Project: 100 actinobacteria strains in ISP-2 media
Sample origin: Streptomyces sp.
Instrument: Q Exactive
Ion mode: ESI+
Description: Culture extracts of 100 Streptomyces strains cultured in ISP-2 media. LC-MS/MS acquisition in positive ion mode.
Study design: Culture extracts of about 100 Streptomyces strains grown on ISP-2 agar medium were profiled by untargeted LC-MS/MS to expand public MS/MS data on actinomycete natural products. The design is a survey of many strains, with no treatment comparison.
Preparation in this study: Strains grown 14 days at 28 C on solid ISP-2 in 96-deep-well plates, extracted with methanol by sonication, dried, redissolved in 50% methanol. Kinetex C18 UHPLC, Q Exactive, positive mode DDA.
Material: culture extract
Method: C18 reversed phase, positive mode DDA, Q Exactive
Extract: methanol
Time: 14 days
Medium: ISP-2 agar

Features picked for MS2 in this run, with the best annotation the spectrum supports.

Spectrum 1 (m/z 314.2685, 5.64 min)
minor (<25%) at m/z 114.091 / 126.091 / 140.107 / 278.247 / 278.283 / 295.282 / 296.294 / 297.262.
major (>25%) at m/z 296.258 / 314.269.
Ion C18H36NO3+, likely [M+H]+ of C18H35NO3; structure open.
Assigned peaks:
- 114.091: C6H12NO+
- 140.107: C8H14NO+ (C10H22O2 lost)
- 278.247: C18H32NO+ (2 H2O lost)
- 296.258: C18H34NO2+ (H2O lost)
- 314.269: C18H36NO3+ (precursor)

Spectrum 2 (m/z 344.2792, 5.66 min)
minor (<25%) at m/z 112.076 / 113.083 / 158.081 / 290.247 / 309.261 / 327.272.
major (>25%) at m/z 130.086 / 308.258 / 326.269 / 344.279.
Ion formula C19H38NO4+; adduct and structure open.
Assigned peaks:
- 112.076: C6H10NO+
- 130.086: C6H12NO2+
- 308.258: C19H34NO2+ (2 H2O lost)
- 326.269: C19H36NO3+ (H2O lost)
- 344.279: C19H38NO4+ (precursor)

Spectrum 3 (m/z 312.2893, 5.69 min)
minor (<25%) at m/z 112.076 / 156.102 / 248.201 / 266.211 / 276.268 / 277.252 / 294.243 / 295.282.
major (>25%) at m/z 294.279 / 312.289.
Ion formula C19H38NO2+; adduct and structure open.
Assigned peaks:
- 112.076: C6H10NO+
- 156.102: C8H14NO2+ (C11H24 lost)
- 276.268: C19H34N+ (2 H2O lost)
- 277.252: C19H33O+ (H2O + NH3 lost)
- 294.279: C19H36NO+ (H2O lost)
- 312.289: C19H38NO2+ (precursor)

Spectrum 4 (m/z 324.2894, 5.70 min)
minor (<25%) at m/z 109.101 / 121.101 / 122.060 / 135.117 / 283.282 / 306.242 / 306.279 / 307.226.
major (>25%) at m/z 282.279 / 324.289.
Ion formula C20H38NO2+; adduct and structure open.
Assigned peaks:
- 109.101: C8H13+
- 121.101: C9H13+
- 122.060: C7H8NO+
- 135.117: C10H15+ (C10H23NO2 lost)
- 282.279: C18H36NO+ (C2H2O lost)
- 306.279: C20H36NO+ (H2O lost)
- 324.289: C20H38NO2+ (precursor)

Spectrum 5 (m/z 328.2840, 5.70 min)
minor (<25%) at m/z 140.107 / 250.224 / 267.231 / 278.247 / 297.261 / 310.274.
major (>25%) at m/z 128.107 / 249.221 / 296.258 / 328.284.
Ion C19H38NO3+, likely [M+H]+ of C19H37NO3; structure open.
Assigned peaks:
- 128.107: C7H14NO+
- 140.107: C8H14NO+ (C11H24O2 lost)
- 249.221: C17H29O+ (C2H9NO2 lost)
- 267.231: C17H31O2+ (C2H7NO lost)
- 278.247: C18H32NO+ (CH6O2 lost)
- 296.258: C18H34NO2+ (CH4O lost)
- 310.274: C19H36NO2+ (H2O lost)
- 328.284: C19H38NO3+ (precursor)

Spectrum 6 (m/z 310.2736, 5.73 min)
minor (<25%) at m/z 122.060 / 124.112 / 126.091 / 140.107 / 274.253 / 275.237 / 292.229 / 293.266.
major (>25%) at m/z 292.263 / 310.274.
Ion formula C19H36NO2+; adduct and structure open.
Assigned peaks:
- 122.060: C7H8NO+ (C12H28O lost)
- 124.112: C8H14N+ (C11H22O2 lost)
- 126.091: C7H12NO+ (C12H24O lost)
- 140.107: C8H14NO+ (C11H22O lost)
- 274.253: C19H32N+ (2 H2O lost)
- 275.237: C19H31O+ (H2O + NH3 lost)
- 292.263: C19H34NO+ (H2O lost)
- 310.274: C19H36NO2+ (precursor)

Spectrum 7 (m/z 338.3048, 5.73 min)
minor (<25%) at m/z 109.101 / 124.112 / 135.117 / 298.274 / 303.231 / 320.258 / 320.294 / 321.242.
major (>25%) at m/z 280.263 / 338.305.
Ion formula C21H40NO2+; adduct and structure open.
Assigned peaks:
- 109.101: C8H13+
- 124.112: C8H14N+
- 135.117: C10H15+
- 280.263: C18H34NO+ (C3H6O lost)
- 298.274: C18H36NO2+ (C3H4 lost)
- 320.294: C21H38NO+ (H2O lost)
- 338.305: C21H40NO2+ (precursor)

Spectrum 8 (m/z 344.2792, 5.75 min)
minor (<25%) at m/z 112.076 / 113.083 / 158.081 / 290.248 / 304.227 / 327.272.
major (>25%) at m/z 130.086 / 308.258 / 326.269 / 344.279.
Ion formula C19H38NO4+; adduct and structure open.
Assigned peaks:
- 112.076: C6H10NO+
- 130.086: C6H12NO2+
- 290.248: C19H32NO+ (3 H2O lost)
- 308.258: C19H34NO2+ (2 H2O lost)
- 326.269: C19H36NO3+ (H2O lost)
- 344.279: C19H38NO4+ (precursor)

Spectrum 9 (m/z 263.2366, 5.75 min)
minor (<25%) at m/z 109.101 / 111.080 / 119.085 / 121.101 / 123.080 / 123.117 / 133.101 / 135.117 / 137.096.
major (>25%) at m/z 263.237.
Ion formula C18H31O+; adduct and structure open.
Assigned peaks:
- 109.101: C8H13+ (C10H18O lost)
- 111.080: C7H11O+ (C11H20 lost)
- 119.085: C9H11+ (C9H20O lost)
- 121.101: C9H13+ (C9H18O lost)
- 123.080: C8H11O+ (C10H20 lost)
- 123.117: C9H15+ (C9H16O lost)
- 133.101: C10H13+ (C8H18O lost)
- 135.117: C10H15+ (C8H16O lost)
- 137.096: C9H13O+ (C9H18 lost)
- 263.237: C18H31O+ (precursor)

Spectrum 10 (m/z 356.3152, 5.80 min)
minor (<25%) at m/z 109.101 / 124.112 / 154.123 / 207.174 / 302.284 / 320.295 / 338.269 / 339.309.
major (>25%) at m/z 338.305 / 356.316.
Ion C21H42NO3+, likely [M+H]+ of C21H41NO3; structure open.
Assigned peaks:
- 124.112: C8H14N+
- 320.295: C21H38NO+ (2 H2O lost)
- 338.305: C21H40NO2+ (H2O lost)
- 356.316: C21H42NO3+ (precursor)

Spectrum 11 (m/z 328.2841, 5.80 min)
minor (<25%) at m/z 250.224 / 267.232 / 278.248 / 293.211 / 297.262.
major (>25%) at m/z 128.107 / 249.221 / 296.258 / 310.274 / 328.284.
Ion C19H38NO3+, likely [M+H]+ of C19H37NO3; structure open.
Assigned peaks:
- 128.107: C7H14NO+
- 249.221: C17H29O+ (C2H9NO2 lost)
- 267.232: C17H31O2+ (C2H7NO lost)
- 278.248: C18H32NO+ (CH6O2 lost)
- 296.258: C18H34NO2+ (CH4O lost)
- 310.274: C19H36NO2+ (H2O lost)
- 328.284: C19H38NO3+ (precursor)

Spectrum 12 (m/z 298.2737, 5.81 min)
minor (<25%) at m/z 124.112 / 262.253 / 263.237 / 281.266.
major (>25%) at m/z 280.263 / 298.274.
Ion formula C18H36NO2+; adduct and structure open.
Assigned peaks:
- 124.112: C8H14N+ (C10H22O2 lost)
- 262.253: C18H32N+ (2 H2O lost)
- 263.237: C18H31O+ (H2O + NH3 lost)
- 280.263: C18H34NO+ (H2O lost)
- 298.274: C18H36NO2+ (precursor)

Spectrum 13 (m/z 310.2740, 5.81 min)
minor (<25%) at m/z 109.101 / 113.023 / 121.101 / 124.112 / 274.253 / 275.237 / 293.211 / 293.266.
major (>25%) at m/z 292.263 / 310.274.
Ion formula C19H36NO2+; adduct and structure open.
Assigned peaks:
- 124.112: C8H14N+ (C11H22O2 lost)
- 274.253: C19H32N+ (2 H2O lost)
- 275.237: C19H31O+ (H2O + NH3 lost)
- 292.263: C19H34NO+ (H2O lost)
- 310.274: C19H36NO2+ (precursor)

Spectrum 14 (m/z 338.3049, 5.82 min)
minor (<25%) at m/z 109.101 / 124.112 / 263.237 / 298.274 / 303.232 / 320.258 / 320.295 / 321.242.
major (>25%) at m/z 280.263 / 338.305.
Ion formula C21H40NO2+; adduct and structure open.
Assigned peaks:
- 109.101: C8H13+
- 124.112: C8H14N+
- 263.237: C18H31O+ (C3H9NO lost)
- 280.263: C18H34NO+ (C3H6O lost)
- 298.274: C18H36NO2+ (C3H4 lost)
- 320.295: C21H38NO+ (H2O lost)
- 338.305: C21H40NO2+ (precursor)

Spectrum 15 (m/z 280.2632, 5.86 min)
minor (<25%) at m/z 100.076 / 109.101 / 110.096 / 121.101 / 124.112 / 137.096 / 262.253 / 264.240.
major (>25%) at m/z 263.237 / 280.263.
Ion formula C18H34NO+; adduct and structure open.
Assigned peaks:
- 100.076: C5H10NO+ (C13H24 lost)
- 110.096: C7H12N+ (C11H22O lost)
- 124.112: C8H14N+ (C10H20O lost)
- 137.096: C9H13O+ (C9H21N lost)
- 262.253: C18H32N+ (H2O lost)
- 263.237: C18H31O+ (NH3 lost)
- 280.263: C18H34NO+ (precursor)

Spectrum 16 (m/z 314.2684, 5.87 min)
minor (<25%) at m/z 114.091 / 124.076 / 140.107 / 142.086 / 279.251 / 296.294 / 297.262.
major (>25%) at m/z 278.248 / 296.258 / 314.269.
Ion formula C18H36NO3+; adduct and structure open.
Assigned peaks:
- 114.091: C6H12NO+
- 124.076: C7H10NO+ (C11H26O2 lost)
- 140.107: C8H14NO+ (C10H22O2 lost)
- 142.086: C7H12NO2+ (C11H24O lost)
- 278.248: C18H32NO+ (2 H2O lost)
- 296.258: C18H34NO2+ (H2O lost)
- 314.269: C18H36NO3+ (precursor)

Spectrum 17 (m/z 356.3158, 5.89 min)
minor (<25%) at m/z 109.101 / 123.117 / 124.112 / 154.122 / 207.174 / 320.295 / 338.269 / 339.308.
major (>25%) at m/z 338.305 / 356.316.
Ion C21H42NO3+, likely [M+H]+ of C21H41NO3; structure open.
Assigned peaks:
- 124.112: C8H14N+
- 320.295: C21H38NO+ (2 H2O lost)
- 338.305: C21H40NO2+ (H2O lost)
- 356.316: C21H42NO3+ (precursor)

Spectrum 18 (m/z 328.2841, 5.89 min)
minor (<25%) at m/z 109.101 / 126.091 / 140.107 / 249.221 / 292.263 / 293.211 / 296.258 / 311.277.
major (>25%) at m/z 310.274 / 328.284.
Ion C19H38NO3+, likely [M+H]+ of C19H37NO3; structure open.
Assigned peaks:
- 126.091: C7H12NO+
- 249.221: C17H29O+ (C2H9NO2 lost)
- 292.263: C19H34NO+ (2 H2O lost)
- 296.258: C18H34NO2+ (CH4O lost)
- 310.274: C19H36NO2+ (H2O lost)
- 328.284: C19H38NO3+ (precursor)

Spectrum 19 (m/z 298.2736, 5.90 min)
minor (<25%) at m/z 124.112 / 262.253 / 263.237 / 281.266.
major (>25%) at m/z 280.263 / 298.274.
Ion formula C18H36NO2+; adduct and structure open.
Assigned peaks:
- 124.112: C8H14N+ (C10H22O2 lost)
- 262.253: C18H32N+ (2 H2O lost)
- 263.237: C18H31O+ (H2O + NH3 lost)
- 280.263: C18H34NO+ (H2O lost)
- 298.274: C18H36NO2+ (precursor)

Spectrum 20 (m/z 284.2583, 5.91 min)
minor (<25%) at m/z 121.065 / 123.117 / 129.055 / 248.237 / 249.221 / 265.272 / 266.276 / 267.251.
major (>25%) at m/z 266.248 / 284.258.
Ion formula C17H34NO2+; adduct and structure open.
Assigned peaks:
- 248.237: C17H30N+ (2 H2O lost)
- 249.221: C17H29O+ (H2O + NH3 lost)
- 266.248: C17H32NO+ (H2O lost)
- 284.258: C17H34NO2+ (precursor)

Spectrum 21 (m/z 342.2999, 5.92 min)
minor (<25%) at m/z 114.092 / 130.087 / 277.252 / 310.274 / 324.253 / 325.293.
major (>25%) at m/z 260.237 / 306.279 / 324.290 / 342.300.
Ion C20H40NO3+, likely [M+H]+ of C20H39NO3; structure open.
Assigned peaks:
- 114.092: C6H12NO+
- 260.237: C18H30N+ (C2H10O3 lost)
- 277.252: C19H33O+ (CH7NO2 lost)
- 306.279: C20H36NO+ (2 H2O lost)
- 310.274: C19H36NO2+ (CH4O lost)
- 324.290: C20H38NO2+ (H2O lost)
- 342.300: C20H40NO3+ (precursor)

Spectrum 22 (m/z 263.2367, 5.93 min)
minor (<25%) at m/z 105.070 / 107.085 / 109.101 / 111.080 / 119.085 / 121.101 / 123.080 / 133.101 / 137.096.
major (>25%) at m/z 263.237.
Ion formula C18H31O+; adduct and structure open.
Assigned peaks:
- 105.070: C8H9+ (C10H22O lost)
- 107.085: C8H11+ (C10H20O lost)
- 109.101: C8H13+ (C10H18O lost)
- 111.080: C7H11O+ (C11H20 lost)
- 119.085: C9H11+ (C9H20O lost)
- 121.101: C9H13+ (C9H18O lost)
- 123.080: C8H11O+ (C10H20 lost)
- 133.101: C10H13+ (C8H18O lost)
- 137.096: C9H13O+ (C9H18 lost)
- 263.237: C18H31O+ (precursor)

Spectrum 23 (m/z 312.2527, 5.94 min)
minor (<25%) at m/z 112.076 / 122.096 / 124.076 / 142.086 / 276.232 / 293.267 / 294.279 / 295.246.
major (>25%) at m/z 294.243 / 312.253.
Ion C18H34NO3+, likely [M+H]+ of C18H33NO3; structure open.
Assigned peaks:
- 112.076: C6H10NO+
- 122.096: C8H12N+ (C10H22O3 lost)
- 124.076: C7H10NO+ (C11H24O2 lost)
- 142.086: C7H12NO2+ (C11H22O lost)
- 276.232: C18H30NO+ (2 H2O lost)
- 294.243: C18H32NO2+ (H2O lost)
- 312.253: C18H34NO3+ (precursor)

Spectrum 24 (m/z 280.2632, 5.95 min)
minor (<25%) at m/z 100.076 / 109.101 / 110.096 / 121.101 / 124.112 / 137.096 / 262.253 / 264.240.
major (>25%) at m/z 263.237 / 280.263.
Ion formula C18H34NO+; adduct and structure open.
Assigned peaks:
- 100.076: C5H10NO+ (C13H24 lost)
- 110.096: C7H12N+ (C11H22O lost)
- 124.112: C8H14N+ (C10H20O lost)
- 137.096: C9H13O+ (C9H21N lost)
- 262.253: C18H32N+ (H2O lost)
- 263.237: C18H31O+ (NH3 lost)
- 280.263: C18H34NO+ (precursor)

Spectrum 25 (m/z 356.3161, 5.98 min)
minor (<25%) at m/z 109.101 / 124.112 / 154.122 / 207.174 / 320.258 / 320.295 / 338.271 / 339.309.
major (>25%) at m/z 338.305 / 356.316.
Ion C21H42NO3+, likely [M+H]+ of C21H41NO3; structure open.
Assigned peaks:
- 109.101: C8H13+
- 124.112: C8H14N+
- 320.295: C21H38NO+ (2 H2O lost)
- 338.305: C21H40NO2+ (H2O lost)
- 356.316: C21H42NO3+ (precursor)

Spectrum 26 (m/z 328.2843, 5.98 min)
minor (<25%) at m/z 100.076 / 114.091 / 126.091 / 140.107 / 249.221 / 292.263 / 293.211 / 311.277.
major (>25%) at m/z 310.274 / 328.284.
Ion C19H38NO3+, likely [M+H]+ of C19H37NO3; structure open.
Assigned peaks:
- 114.091: C6H12NO+
- 140.107: C8H14NO+ (C11H24O2 lost)
- 292.263: C19H34NO+ (2 H2O lost)
- 310.274: C19H36NO2+ (H2O lost)
- 328.284: C19H38NO3+ (precursor)

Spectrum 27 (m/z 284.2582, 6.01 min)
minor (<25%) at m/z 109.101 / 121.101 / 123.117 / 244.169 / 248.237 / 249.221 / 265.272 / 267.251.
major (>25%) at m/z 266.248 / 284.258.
Ion C17H34NO2+, likely [M+H]+ of C17H33NO2; structure open.
Assigned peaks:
- 109.101: C8H13+ (C9H21NO2 lost)
- 121.101: C9H13+ (C8H21NO2 lost)
- 123.117: C9H15+ (C8H19NO2 lost)
- 248.237: C17H30N+ (2 H2O lost)
- 249.221: C17H29O+ (H2O + NH3 lost)
- 266.248: C17H32NO+ (H2O lost)
- 284.258: C17H34NO2+ (precursor)

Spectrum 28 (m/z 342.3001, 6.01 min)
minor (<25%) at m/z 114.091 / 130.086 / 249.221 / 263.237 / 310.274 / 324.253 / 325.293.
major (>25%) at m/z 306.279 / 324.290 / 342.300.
Ion C20H40NO3+, likely [M+H]+ of C20H39NO3; structure open.
Assigned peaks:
- 114.091: C6H12NO+
- 130.086: C6H12NO2+
- 249.221: C17H29O+ (C3H11NO2 lost)
- 263.237: C18H31O+ (C2H9NO2 lost)
- 306.279: C20H36NO+ (2 H2O lost)
- 310.274: C19H36NO2+ (CH4O lost)
- 324.290: C20H38NO2+ (H2O lost)
- 342.300: C20H40NO3+ (precursor)

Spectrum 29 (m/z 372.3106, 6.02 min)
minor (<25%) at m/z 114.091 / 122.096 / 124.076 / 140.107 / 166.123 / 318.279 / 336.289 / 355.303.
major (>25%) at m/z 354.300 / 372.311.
Ion formula C21H42NO4+; adduct and structure open.
Assigned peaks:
- 114.091: C6H12NO+
- 122.096: C8H12N+
- 124.076: C7H10NO+
- 140.107: C8H14NO+
- 318.279: C21H36NO+ (3 H2O lost)
- 336.289: C21H38NO2+ (2 H2O lost)
- 354.300: C21H40NO3+ (H2O lost)
- 372.311: C21H42NO4+ (precursor)

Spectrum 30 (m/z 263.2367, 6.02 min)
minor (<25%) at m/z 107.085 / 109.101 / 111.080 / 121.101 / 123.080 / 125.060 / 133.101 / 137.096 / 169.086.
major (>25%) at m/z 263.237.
Ion formula C18H31O+; adduct and structure open.
Assigned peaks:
- 107.085: C8H11+ (C10H20O lost)
- 109.101: C8H13+ (C10H18O lost)
- 111.080: C7H11O+ (C11H20 lost)
- 121.101: C9H13+ (C9H18O lost)
- 123.080: C8H11O+ (C10H20 lost)
- 133.101: C10H13+ (C8H18O lost)
- 137.096: C9H13O+ (C9H18 lost)
- 263.237: C18H31O+ (precursor)
